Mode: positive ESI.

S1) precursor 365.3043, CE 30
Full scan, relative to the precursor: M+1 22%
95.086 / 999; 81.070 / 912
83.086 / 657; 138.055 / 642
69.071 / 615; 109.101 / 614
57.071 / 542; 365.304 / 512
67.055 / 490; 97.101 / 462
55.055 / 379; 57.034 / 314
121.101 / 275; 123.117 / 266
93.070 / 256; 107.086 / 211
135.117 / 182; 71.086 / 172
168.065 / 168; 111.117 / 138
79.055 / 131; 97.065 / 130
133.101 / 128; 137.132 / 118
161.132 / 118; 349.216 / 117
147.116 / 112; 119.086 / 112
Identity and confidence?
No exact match. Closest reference: MG 18:1 ([M+H-H2O]+ 339.2894), shifted by +26.0157 (+C2H2). That gives C23H41O3+. Probably C2H2 more (two carbons and a double bond); the site is not known. The scaffold is a hypothesis. Retention time: 1166 s.
Peak assignments: m/z 365.304 C23H41O3+ precursor; m/z 161.132 C12H17+; m/z 147.116 C11H15+; m/z 137.132 C10H17+; m/z 135.117 C10H15+; m/z 133.101 C10H13+; m/z 121.101 C9H13+; m/z 119.086 C9H11+; m/z 111.117 C8H15+; m/z 109.101 C8H13+; m/z 107.086 C8H11+; m/z 97.101 C7H13+; m/z 97.065 C6H9O+; m/z 95.086 C7H11+; m/z 93.070 C7H9+; m/z 83.086 C6H11+; m/z 81.070 C6H9+; m/z 79.055 C6H7+; m/z 71.086 C5H11+; m/z 69.071 C5H9+; m/z 67.055 C5H7+; m/z 57.071 C4H9+; m/z 57.034 C3H5O+; m/z 55.055 C4H7+

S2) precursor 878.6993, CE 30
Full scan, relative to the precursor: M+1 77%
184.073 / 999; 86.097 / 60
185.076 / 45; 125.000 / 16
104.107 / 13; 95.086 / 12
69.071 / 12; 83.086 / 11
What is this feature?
Lipid: PC O-44:5 (C52H96NO7P, [M+H]+). Only the total of carbons and double bonds is known. Retention time: 1166 s.
Peak assignments: m/z 184.073 C5H15NO4P+; m/z 86.097 C5H12N+

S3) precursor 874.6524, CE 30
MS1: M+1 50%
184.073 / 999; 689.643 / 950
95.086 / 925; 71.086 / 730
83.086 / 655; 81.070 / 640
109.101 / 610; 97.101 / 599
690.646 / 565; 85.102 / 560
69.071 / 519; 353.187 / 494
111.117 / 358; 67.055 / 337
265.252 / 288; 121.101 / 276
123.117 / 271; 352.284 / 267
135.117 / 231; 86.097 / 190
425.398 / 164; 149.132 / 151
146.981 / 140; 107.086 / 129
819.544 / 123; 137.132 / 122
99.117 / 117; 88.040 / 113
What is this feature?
Ion C48H93NO10P+, likely [M+H]+ of C48H92NO10P; structure open. Class: Glycerophospholipids. Retention time: 1167 s.
Peak assignments: m/z 689.643 C45H85O4+; m/z 425.398 C27H53O3+; m/z 184.073 C5H15NO4P+; m/z 149.132 C11H17+; m/z 137.132 C10H17+; m/z 135.117 C10H15+; m/z 121.101 C9H13+; m/z 111.117 C8H15+; m/z 109.101 C8H13+; m/z 107.086 C8H11+; m/z 99.117 C7H15+; m/z 97.101 C7H13+; m/z 95.086 C7H11+; m/z 88.040 C3H6NO2+; m/z 86.097 C5H12N+; m/z 85.102 C6H13+; m/z 83.086 C6H11+; m/z 81.070 C6H9+; m/z 71.086 C5H11+; m/z 69.071 C5H9+; m/z 67.055 C5H7+

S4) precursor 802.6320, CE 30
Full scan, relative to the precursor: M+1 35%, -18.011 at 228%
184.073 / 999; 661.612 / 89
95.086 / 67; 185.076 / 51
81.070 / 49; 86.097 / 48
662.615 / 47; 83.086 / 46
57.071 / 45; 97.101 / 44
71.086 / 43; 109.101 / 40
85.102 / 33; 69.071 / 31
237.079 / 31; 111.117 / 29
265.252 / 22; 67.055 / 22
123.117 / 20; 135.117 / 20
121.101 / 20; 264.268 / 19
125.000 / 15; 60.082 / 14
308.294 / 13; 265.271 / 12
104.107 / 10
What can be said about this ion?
Ion formula C45H89NO8P+; adduct and structure open. Class: Glycerophospholipids. Retention time: 1167 s.
Peak assignments: m/z 184.073 C5H15NO4P+; m/z 109.101 C8H13+; m/z 97.101 C7H13+; m/z 95.086 C7H11+; m/z 86.097 C5H12N+; m/z 83.086 C6H11+; m/z 81.070 C6H9+; m/z 71.086 C5H11+; m/z 57.071 C4H9+

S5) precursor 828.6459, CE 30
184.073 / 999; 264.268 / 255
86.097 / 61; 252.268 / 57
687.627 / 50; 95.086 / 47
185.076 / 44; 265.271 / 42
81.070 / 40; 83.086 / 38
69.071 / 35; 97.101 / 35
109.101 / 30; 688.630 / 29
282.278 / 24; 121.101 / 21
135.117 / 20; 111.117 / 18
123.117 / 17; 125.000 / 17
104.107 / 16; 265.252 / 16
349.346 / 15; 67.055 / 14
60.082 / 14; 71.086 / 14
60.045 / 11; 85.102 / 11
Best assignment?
Ion formula C47H91NO8P+; adduct and structure open. Class: Glycerophospholipids. Retention time: 1168 s.
Peak assignments: m/z 184.073 C5H15NO4P+; m/z 95.086 C7H11+; m/z 86.097 C5H12N+; m/z 81.070 C6H9+

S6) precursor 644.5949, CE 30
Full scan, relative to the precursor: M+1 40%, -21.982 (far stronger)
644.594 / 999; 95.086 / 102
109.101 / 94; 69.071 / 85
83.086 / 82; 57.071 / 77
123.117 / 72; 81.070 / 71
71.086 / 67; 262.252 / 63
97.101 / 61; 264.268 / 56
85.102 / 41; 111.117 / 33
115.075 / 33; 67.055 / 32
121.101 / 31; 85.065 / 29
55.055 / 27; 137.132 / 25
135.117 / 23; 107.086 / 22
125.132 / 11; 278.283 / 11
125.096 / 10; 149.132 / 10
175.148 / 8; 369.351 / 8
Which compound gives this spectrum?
[M+Na]+ of Cer 40:1;O2, C40H79NO3. Another ion of the same compound would help confirm this. Retention time: 1168 s.
Peak assignments: m/z 644.594 C40H79NNaO3+ precursor; m/z 278.283 C17H37NNa+; m/z 264.268 C18H34N+; m/z 175.148 C13H19+; m/z 149.132 C11H17+; m/z 137.132 C10H17+; m/z 135.117 C10H15+; m/z 125.132 C9H17+; m/z 125.096 C8H13O+; m/z 121.101 C9H13+; m/z 115.075 C6H11O2+; m/z 111.117 C8H15+; m/z 109.101 C8H13+; m/z 107.086 C8H11+; m/z 97.101 C7H13+; m/z 95.086 C7H11+; m/z 85.102 C6H13+; m/z 85.065 C5H9O+; m/z 83.086 C6H11+; m/z 81.070 C6H9+; m/z 71.086 C5H11+; m/z 69.071 C5H9+; m/z 67.055 C5H7+; m/z 57.071 C4H9+; m/z 55.055 C4H7+

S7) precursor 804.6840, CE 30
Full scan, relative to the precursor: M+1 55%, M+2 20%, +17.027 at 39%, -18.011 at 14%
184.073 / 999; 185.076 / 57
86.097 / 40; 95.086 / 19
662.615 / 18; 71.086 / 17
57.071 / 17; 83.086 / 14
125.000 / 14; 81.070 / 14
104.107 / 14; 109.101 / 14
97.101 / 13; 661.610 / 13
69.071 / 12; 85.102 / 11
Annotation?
Level 3: PC O-38:0 | C46H94NO7P | [M+H]+. Only the total of carbons and double bonds is known. Retention time: 1171 s.
Peak assignments: m/z 184.073 C5H15NO4P+; m/z 86.097 C5H12N+

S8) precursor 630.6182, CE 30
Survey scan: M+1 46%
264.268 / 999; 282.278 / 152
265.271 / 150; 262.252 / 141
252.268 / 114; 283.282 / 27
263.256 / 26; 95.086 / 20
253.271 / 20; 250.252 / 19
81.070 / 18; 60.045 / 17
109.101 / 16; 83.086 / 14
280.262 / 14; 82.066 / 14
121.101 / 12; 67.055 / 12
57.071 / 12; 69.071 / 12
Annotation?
Head-group and chain ions give ceramide: Cer 18:1;O2/24:1, C42H81NO3, [M+H-H2O]+. Double-bond positions are not determined. Retention time: 1172 s.

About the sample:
Source: Cricetulus griseus
MS platform: Thermo Q Exactive Orbitrap
Material: Golgi membrane from CHO cells
Extract: acidified chloroform/methanol (1:2)
This injection: Golgi membrane sample; chromatography: Reversed phase; ACQUITY BEH C8 column (2.1 × 100 mm, 1.7 µm)
Project: Analysis of short chain phosphatidylcholine (PC) on the Golgi membrane
Accession: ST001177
